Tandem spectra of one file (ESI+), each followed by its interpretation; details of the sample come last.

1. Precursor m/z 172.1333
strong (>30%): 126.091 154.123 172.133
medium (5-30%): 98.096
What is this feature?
Likely formula C9H17NO2 ([M+H]+, ion C9H18NO2+). Estimated probability 0.98. tR 3.5 min.
Peak formulas, by exact mass: 98.096 C6H12N+ (C3H6O2 lost) | 126.091 C7H12NO+ (C2H6O lost) | 154.123 C9H16NO+ (H2O lost) | 172.133 precursor
Ranked candidates for C9H17NO2 [M+H]+: 19% gabapentin, NCC1(CC(=O)O)CCCCC1 | 81% none of these

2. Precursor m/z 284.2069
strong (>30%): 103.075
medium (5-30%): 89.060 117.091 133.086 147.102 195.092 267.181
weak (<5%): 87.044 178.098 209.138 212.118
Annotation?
Likely formula C12H26O6 ([M+NH4]+, ion C12H30NO6+). Estimated probability 0.98. tR 3.8 min.
Peak formulas, by exact mass: 89.060 C4H9O2+ (C8H21NO4 lost) | 103.075 C5H11O2+ (C7H19NO4 lost) | 117.091 C6H13O2+ (C6H17NO4 lost) | 147.102 C7H15O3+ (C5H15NO3 lost) | 267.181 C12H27O6+ (NH3 lost)
Ranked candidates for C12H26O6 [M+NH4]+: 30% 2,5,8,11,14,17-Hexaoxaoctadecane, COCCOCCOCCOCCOCCOC | 13% COCCOCCOCCOCCOCCCO | 4% COCCOCCOCCOCCOCC(C)O | 53% none of these

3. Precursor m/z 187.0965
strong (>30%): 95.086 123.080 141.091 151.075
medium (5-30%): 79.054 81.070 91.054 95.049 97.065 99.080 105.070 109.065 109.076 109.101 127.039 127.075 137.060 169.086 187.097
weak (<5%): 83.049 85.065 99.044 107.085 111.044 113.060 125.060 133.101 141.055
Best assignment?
Likely formula C9H14O4 ([M+H]+, ion C9H15O4+). Estimated probability 0.86. tR 3.7 min.
Peak formulas, by exact mass: 79.054 C6H7+ (C3H8O4 lost) | 81.070 C6H9+ (C3H6O4 lost) | 91.054 C7H7+ (C2H8O4 lost) | 95.049 C6H7O+ (C3H8O3 lost) | 95.086 C7H11+ (C2H4O4 lost) | 97.065 C6H9O+ (C3H6O3 lost) | 99.080 C6H11O+ (C3H4O3 lost) | 105.070 C8H9+ (CH6O4 lost) | 109.065 C7H9O+ (C2H6O3 lost) | 109.101 C8H13+ (CH2O4 lost) | 111.044 C6H7O2+ (C3H8O2 lost) | 127.039 C6H7O3+ (C3H8O lost) | 127.075 C7H11O2+ (C2H4O2 lost) | 137.060 C8H9O2+ (CH6O2 lost) | 141.091 C8H13O2+ (CH2O2 lost) | 151.075 C9H11O2+ (2 H2O lost) | 169.086 C9H13O3+ (H2O lost) | 187.097 precursor

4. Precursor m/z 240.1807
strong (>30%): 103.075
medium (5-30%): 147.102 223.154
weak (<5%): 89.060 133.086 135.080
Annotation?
[M+NH4]+ of C10H22O5: Tetraglyme, COCCOCCOCCOCCOC. Class: Organooxygen compounds. Estimated probability 0.97. tR 3.6 min.
Peak formulas, by exact mass: 89.060 C4H9O2+ from *COCCOC | 103.075 C5H11O2+ from *CCOCCOC | 147.102 C7H15O3+ from *CCOCCOCCOC | 223.154 C10H23O5+ (NH3 lost)
Ranked candidates for C10H22O5 [M+NH4]+: 97% Tetraglyme, COCCOCCOCCOCCOC | 3% none of these

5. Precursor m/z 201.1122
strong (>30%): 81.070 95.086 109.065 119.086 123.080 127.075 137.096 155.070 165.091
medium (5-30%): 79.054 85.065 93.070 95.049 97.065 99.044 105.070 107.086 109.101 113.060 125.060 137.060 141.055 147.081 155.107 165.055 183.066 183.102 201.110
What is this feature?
Composition C10H17O4+; not identified further. Estimated probability 1.00. tR 3.2 min.
Peak formulas, by exact mass: 79.054 C6H7+ (C4H10O4 lost) | 81.070 C6H9+ (C4H8O4 lost) | 85.065 C5H9O+ (C5H8O3 lost) | 93.070 C7H9+ (C3H8O4 lost) | 95.049 C6H7O+ (C4H10O3 lost) | 95.086 C7H11+ (C3H6O4 lost) | 97.065 C6H9O+ (C4H8O3 lost) | 99.044 C5H7O2+ (C5H10O2 lost) | 105.070 C8H9+ (C2H8O4 lost) | 107.086 C8H11+ (C2H6O4 lost) | 109.065 C7H9O+ (C3H8O3 lost) | 109.101 C8H13+ (C2H4O4 lost) | 113.060 C6H9O2+ (C4H8O2 lost) | 119.086 C9H11+ (CH6O4 lost) | 125.060 C7H9O2+ (C3H8O2 lost) | 127.075 C7H11O2+ (C3H6O2 lost) | 137.060 C8H9O2+ (C2H8O2 lost) | 137.096 C9H13O+ (CH2O2 + H2O lost) | 141.055 C7H9O3+ (C3H8O lost) | 147.081 C10H11O+ (3 H2O lost) | 155.070 C8H11O3+ (C2H6O lost) | 155.107 C9H15O2+ (CH2O2 lost) | 165.091 C10H13O2+ (2 H2O lost) | 183.102 C10H15O3+ (H2O lost) | 201.110 precursor

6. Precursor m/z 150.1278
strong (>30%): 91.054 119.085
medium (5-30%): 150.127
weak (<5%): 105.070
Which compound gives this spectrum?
Composition C10H16N+; not identified further. Class: Benzene and substituted derivatives. Estimated probability 1.00. tR 3.0 min.
Peak formulas, by exact mass: 91.054 C7H7+ (C3H9N lost) | 119.085 C9H11+ (CH5N lost) | 150.127 precursor

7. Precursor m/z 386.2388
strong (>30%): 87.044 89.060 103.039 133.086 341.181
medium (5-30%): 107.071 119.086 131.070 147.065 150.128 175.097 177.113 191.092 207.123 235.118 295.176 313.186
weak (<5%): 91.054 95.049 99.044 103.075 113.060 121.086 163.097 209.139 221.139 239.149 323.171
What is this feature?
Likely formula C16H32O9 ([M+NH4]+, ion C16H36NO9+). Estimated probability 0.96. tR 3.4 min.
Peak formulas, by exact mass: 87.044 C4H7O2+ | 89.060 C4H9O2+ | 95.049 C6H7O+ | 103.039 C4H7O3+ | 103.075 C5H11O2+ | 107.071 C4H11O3+ | 119.086 C9H11+ | 131.070 C6H11O3+ | 147.065 C6H11O4+ | 150.128 C10H16N+ | 163.097 C7H15O4+ | 175.097 C8H15O4+ | 191.092 C8H15O5+ (C8H21NO4 lost) | 207.123 C9H19O5+ (C7H17NO4 lost) | 295.176 C13H27O7+ (C3H9NO2 lost) | 313.186 C13H29O8+ (C3H7NO lost) | 323.171 C14H27O8+ (C2H9NO lost) | 341.181 C14H29O9+ (C2H7N lost)
Ranked candidates for C16H32O9 [M+NH4]+: 14% CCOC(=O)COCCOCCOCCOCCOCCOCCO | 86% none of these

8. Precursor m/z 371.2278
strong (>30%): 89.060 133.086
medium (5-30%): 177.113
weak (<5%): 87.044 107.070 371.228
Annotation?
Composition C16H35O9+; not identified further. Estimated probability 0.99. tR 3.6 min.
Peak formulas, by exact mass: 89.060 C4H9O2+ | 177.113 C8H17O4+ (C8H18O5 lost) | 371.228 precursor

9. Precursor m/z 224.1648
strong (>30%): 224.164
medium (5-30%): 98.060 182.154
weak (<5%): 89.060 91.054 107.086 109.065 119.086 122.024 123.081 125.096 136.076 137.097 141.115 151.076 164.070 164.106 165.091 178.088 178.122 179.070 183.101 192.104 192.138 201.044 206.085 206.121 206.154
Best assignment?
Composition C13H22NO2+; not identified further. Estimated probability 0.98. tR 3.1 min.
Peak formulas, by exact mass: 91.054 C7H7+ (C6H15NO2 lost) | 98.060 C5H8NO+ (C8H14O lost) | 107.086 C8H11+ (C5H11NO2 lost) | 119.086 C9H11+ (C4H11NO2 lost) | 125.096 C8H13O+ (C5H9NO lost) | 136.076 C8H10NO+ (C5H12O lost) | 137.097 C9H13O+ (C4H9NO lost) | 164.106 C10H14NO+ (C3H8O lost) | 165.091 C10H13O2+ (C3H9N lost) | 178.122 C11H16NO+ (C2H6O lost) | 182.154 C11H20NO+ (C2H2O lost) | 192.138 C12H18NO+ (CH4O lost) | 206.154 C13H20NO+ (H2O lost) | 224.164 precursor

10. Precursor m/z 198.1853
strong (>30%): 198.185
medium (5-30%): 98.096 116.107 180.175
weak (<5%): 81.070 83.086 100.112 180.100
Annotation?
Likely formula C12H23NO ([M+H]+, ion C12H24NO+). Estimated probability 0.99. tR 3.6 min.
Peak formulas, by exact mass: 81.070 C6H9+ (C6H15NO lost) | 83.086 C6H11+ (C6H13NO lost) | 98.096 C6H12N+ (C6H12O lost) | 116.107 C6H14NO+ (C6H10 lost) | 180.175 C12H22N+ (H2O lost) | 198.185 precursor
Ranked candidates for C12H23NO [M+H]+: 45% 2-(cyclohexylamino)cyclohexan-1-ol, OC1CCCCC1NC1CCCCC1 | 55% none of these

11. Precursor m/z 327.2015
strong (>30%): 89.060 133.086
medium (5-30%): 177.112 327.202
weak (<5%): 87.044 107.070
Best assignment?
Composition C14H31O8+; not identified further. Estimated probability 1.00. tR 3.3 min.
Peak formulas, by exact mass: 89.060 C4H9O2+ | 177.112 C8H17O4+ (C6H14O4 lost) | 327.202 precursor

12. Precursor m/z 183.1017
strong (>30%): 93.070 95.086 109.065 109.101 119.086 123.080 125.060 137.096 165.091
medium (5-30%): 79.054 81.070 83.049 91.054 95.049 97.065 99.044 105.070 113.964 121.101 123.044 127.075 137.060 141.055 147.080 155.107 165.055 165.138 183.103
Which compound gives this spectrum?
Composition C10H15O3+; not identified further. Estimated probability 1.00. tR 3.3 min.
Peak formulas, by exact mass: 79.054 C6H7+ (C4H8O3 lost) | 81.070 C6H9+ (C4H6O3 lost) | 83.049 C5H7O+ (C5H8O2 lost) | 91.054 C7H7+ (C3H8O3 lost) | 93.070 C7H9+ (C3H6O3 lost) | 95.049 C6H7O+ (C4H8O2 lost) | 95.086 C7H11+ (C3H4O3 lost) | 97.065 C6H9O+ (C4H6O2 lost) | 99.044 C5H7O2+ (C5H8O lost) | 105.070 C8H9+ (C2H6O3 lost) | 109.065 C7H9O+ (C3H6O2 lost) | 109.101 C8H13+ (C2H2O3 lost) | 119.086 C9H11+ (CH2O2 + H2O lost) | 123.044 C7H7O2+ (C3H8O lost) | 125.060 C7H9O2+ (C3H6O lost) | 127.075 C7H11O2+ (C3H4O lost) | 137.060 C8H9O2+ (C2H6O lost) | 137.096 C9H13O+ (CH2O2 lost) | 141.055 C7H9O3+ (C3H6 lost) | 147.080 C10H11O+ (2 H2O lost) | 155.107 C9H15O2+ (CO lost) | 165.091 C10H13O2+ (H2O lost) | 183.103 precursor

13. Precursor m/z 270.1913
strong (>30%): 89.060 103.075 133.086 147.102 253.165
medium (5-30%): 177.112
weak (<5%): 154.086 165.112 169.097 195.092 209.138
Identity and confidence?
[M+NH4]+ of C11H24O6: 2,5,8,11,14-Pentaoxahexadecan-16-ol, COCCOCCOCCOCCOCCO. Class: Organooxygen compounds. Estimated probability 0.95. tR 3.2 min.
Peak formulas, by exact mass: 89.060 C4H9O2+ (C7H19NO4 lost) | 103.075 C5H11O2+ from *CCOCCOC | 147.102 C7H15O3+ from *CCOCCOCCOC | 177.112 C8H17O4+ (C3H11NO2 lost) | 253.165 C11H25O6+ (NH3 lost)
Ranked candidates for C11H24O6 [M+NH4]+: 95% 2,5,8,11,14-Pentaoxahexadecan-16-ol, COCCOCCOCCOCCOCCO | 5% none of these

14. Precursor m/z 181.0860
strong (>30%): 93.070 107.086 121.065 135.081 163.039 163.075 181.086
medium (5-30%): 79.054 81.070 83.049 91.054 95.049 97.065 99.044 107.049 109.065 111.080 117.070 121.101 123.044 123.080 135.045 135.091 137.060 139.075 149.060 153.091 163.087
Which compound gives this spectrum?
Composition C10H13O3+; not identified further. Estimated probability 1.00. tR 3.5 min.
Peak formulas, by exact mass: 79.054 C6H7+ (C4H6O3 lost) | 81.070 C6H9+ (C4H4O3 lost) | 83.049 C5H7O+ (C5H6O2 lost) | 91.054 C7H7+ (C3H6O3 lost) | 93.070 C7H9+ (C3H4O3 lost) | 95.049 C6H7O+ (C4H6O2 lost) | 97.065 C6H9O+ (C4H4O2 lost) | 99.044 C5H7O2+ (C5H6O lost) | 107.049 C7H7O+ (C3H6O2 lost) | 107.086 C8H11+ (C2H2O3 lost) | 109.065 C7H9O+ (C3H4O2 lost) | 111.080 C7H11O+ (C3H2O2 lost) | 117.070 C9H9+ (CH2O2 + H2O lost) | 121.065 C8H9O+ (C2H4O2 lost) | 123.044 C7H7O2+ (C3H6O lost) | 135.045 C8H7O2+ (C2H6O lost) | 135.081 C9H11O+ (CH2O2 lost) | 137.060 C8H9O2+ (C2H4O lost) | 139.075 C8H11O2+ (C2H2O lost) | 149.060 C9H9O2+ (CH4O lost) | 153.091 C9H13O2+ (CO lost) | 163.075 C10H11O2+ (H2O lost) | 181.086 precursor

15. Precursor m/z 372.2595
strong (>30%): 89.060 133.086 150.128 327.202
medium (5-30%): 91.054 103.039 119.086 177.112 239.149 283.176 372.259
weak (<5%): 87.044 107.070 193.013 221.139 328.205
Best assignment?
Composition C16H38NO8+; not identified further. Class: Organooxygen compounds. Estimated probability 0.96. tR 3.2 min.
Peak formulas, by exact mass: 87.044 C4H7O2+ | 89.060 C4H9O2+ | 91.054 C7H7+ | 103.039 C4H7O3+ | 119.086 C9H11+ | 150.128 C10H16N+ | 177.112 C8H17O4+ (C8H21NO4 lost) | 239.149 C10H23O6+ (C6H15NO2 lost) | 283.176 C12H27O7+ (C4H11NO lost) | 327.202 C14H31O8+ (C2H7N lost) | 372.259 precursor

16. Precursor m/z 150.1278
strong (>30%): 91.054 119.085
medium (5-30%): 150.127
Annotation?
Composition C10H16N+; not identified further. Class: Benzene and substituted derivatives. Estimated probability 1.00. tR 3.3 min.
Peak formulas, by exact mass: 91.054 C7H7+ (C3H9N lost) | 119.085 C9H11+ (CH5N lost) | 150.127 precursor

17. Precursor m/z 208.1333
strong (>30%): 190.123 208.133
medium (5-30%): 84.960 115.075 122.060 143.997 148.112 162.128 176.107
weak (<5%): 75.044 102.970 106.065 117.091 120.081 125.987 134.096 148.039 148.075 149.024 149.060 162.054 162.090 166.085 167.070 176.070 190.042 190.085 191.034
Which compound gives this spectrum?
Composition C12H18NO2+; not identified further. Estimated probability 1.00. tR 3.1 min.
Peak formulas, by exact mass: 106.065 C7H8N+ (C5H10O2 lost) | 115.075 C6H11O2+ (C6H7N lost) | 120.081 C8H10N+ (C4H8O2 lost) | 122.060 C7H8NO+ (C5H10O lost) | 148.075 C9H10NO+ (C3H8O lost) | 148.112 C10H14N+ (C2H4O2 lost) | 149.060 C9H9O2+ (C3H9N lost) | 162.090 C10H12NO+ (C2H6O lost) | 162.128 C11H16N+ (CH2O2 lost) | 176.107 C11H14NO+ (CH4O lost) | 190.123 C12H16NO+ (H2O lost) | 208.133 precursor

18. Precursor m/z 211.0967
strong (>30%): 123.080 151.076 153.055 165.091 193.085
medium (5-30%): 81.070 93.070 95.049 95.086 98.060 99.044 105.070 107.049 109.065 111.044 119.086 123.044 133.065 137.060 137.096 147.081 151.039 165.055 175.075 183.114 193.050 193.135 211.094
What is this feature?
Composition C11H15O4+; not identified further. Estimated probability 1.00. tR 3.2 min.
Peak formulas, by exact mass: 81.070 C6H9+ (C5H6O4 lost) | 93.070 C7H9+ (C4H6O4 lost) | 95.049 C6H7O+ (C5H8O3 lost) | 95.086 C7H11+ (C4H4O4 lost) | 99.044 C5H7O2+ (C6H8O2 lost) | 105.070 C8H9+ (C3H6O4 lost) | 107.049 C7H7O+ (C4H8O3 lost) | 109.065 C7H9O+ (C4H6O3 lost) | 111.044 C6H7O2+ (C5H8O2 lost) | 119.086 C9H11+ (C2H4O4 lost) | 123.044 C7H7O2+ (C4H8O2 lost) | 133.065 C9H9O+ (C2H6O3 lost) | 137.060 C8H9O2+ (C3H6O2 lost) | 137.096 C9H13O+ (C2H2O3 lost) | 147.081 C10H11O+ (CH2O2 + H2O lost) | 151.039 C8H7O3+ (C3H8O lost) | 151.076 C9H11O2+ (C2H4O2 lost) | 153.055 C8H9O3+ (C3H6O lost) | 165.055 C9H9O3+ (C2H6O lost) | 165.091 C10H13O2+ (CH2O2 lost) | 175.075 C11H11O2+ (2 H2O lost) | 193.085 C11H13O3+ (H2O lost) | 211.094 precursor
Ranked candidates for C11H14O4 [M+H]+: 12% 3-[5-(3-oxobutyl)furan-2-yl]propanoic acid, CC(=O)CCc1ccc(CCC(=O)O)o1 | 88% none of these

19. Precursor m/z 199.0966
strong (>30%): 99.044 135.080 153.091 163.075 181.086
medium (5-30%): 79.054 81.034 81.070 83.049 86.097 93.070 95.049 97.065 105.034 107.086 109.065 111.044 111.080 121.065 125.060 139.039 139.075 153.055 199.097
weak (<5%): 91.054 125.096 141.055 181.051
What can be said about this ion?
Likely formula C10H14O4 ([M+H]+, ion C10H15O4+). Estimated probability 0.83. tR 2.6 min.
Peak formulas, by exact mass: 79.054 C6H7+ (C4H8O4 lost) | 81.034 C5H5O+ (C5H10O3 lost) | 81.070 C6H9+ (C4H6O4 lost) | 83.049 C5H7O+ (C5H8O3 lost) | 91.054 C7H7+ (C3H8O4 lost) | 93.070 C7H9+ (C3H6O4 lost) | 95.049 C6H7O+ (C4H8O3 lost) | 97.065 C6H9O+ (C4H6O3 lost) | 99.044 C5H7O2+ (C5H8O2 lost) | 105.034 C7H5O+ (C3H10O3 lost) | 107.086 C8H11+ (C2H4O4 lost) | 109.065 C7H9O+ (C3H6O3 lost) | 111.044 C6H7O2+ (C4H8O2 lost) | 111.080 C7H11O+ (C3H4O3 lost) | 121.065 C8H9O+ (C2H6O3 lost) | 125.060 C7H9O2+ (C3H6O2 lost) | 125.096 C8H13O+ (C2H2O3 lost) | 135.080 C9H11O+ (CH2O2 + H2O lost) | 139.039 C7H7O3+ (C3H8O lost) | 139.075 C8H11O2+ (C2H4O2 lost) | 153.055 C8H9O3+ (C2H6O lost) | 153.091 C9H13O2+ (CH2O2 lost) | 163.075 C10H11O2+ (2 H2O lost) | 181.086 C10H13O3+ (H2O lost) | 199.097 precursor
Ranked candidates for C10H14O4 [M+H]+: 20% 1-(2-methyl-5-oxooxolan-2-yl)pentane-1,4-dione, CC(=O)CCC(=O)C1(C)CCC(=O)O1 | 80% none of these

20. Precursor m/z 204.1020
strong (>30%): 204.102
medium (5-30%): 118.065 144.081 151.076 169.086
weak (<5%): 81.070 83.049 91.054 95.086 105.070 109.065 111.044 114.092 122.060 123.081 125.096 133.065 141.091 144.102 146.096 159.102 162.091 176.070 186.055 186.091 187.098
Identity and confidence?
Composition C12H14NO2+; not identified further. Estimated probability 1.00. tR 2.6 min.
Peak formulas, by exact mass: 81.070 C6H9+ (C6H5NO2 lost) | 95.086 C7H11+ (C5H3NO2 lost) | 105.070 C8H9+ (C4H5NO2 lost) | 109.065 C7H9O+ (C5H5NO lost) | 111.044 C6H7O2+ (C6H7N lost) | 118.065 C8H8N+ (C4H6O2 lost) | 122.060 C7H8NO+ (C5H6O lost) | 133.065 C9H9O+ (C3H5NO lost) | 144.081 C10H10N+ (C2H4O2 lost) | 146.096 C10H12N+ (C2H2O2 lost) | 151.076 C9H11O2+ (C3H3N lost) | 162.091 C10H12NO+ (C2H2O lost) | 186.091 C12H12NO+ (H2O lost) | 204.102 precursor

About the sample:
Source given for the study: environmental samples
Mass spectrometer: Q Exactive
This injection: material: aerosol filter extract
Project: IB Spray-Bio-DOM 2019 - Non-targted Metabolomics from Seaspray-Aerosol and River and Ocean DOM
